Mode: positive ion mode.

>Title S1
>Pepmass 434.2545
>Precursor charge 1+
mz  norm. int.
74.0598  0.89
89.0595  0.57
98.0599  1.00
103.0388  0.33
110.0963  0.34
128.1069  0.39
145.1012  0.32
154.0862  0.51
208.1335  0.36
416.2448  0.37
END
Ion formula C24H36NO6+; adduct and structure open. Observed at 6.6 min.
Peak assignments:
  416.2448 = C24H34NO5+ loss of H2O
  208.1335 = C12H18NO2+
  154.0862 = C8H12NO2+
  145.1012 = C11H13+
  128.1069 = C7H14NO+
  110.0963 = C7H12N+
  103.0388 = C4H7O3+
  98.0599 = C5H8NO+
  74.0598 = C3H8NO+

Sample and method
Organism: Burkholderia
Mass spectrometer: Orbitrap ID-X
Run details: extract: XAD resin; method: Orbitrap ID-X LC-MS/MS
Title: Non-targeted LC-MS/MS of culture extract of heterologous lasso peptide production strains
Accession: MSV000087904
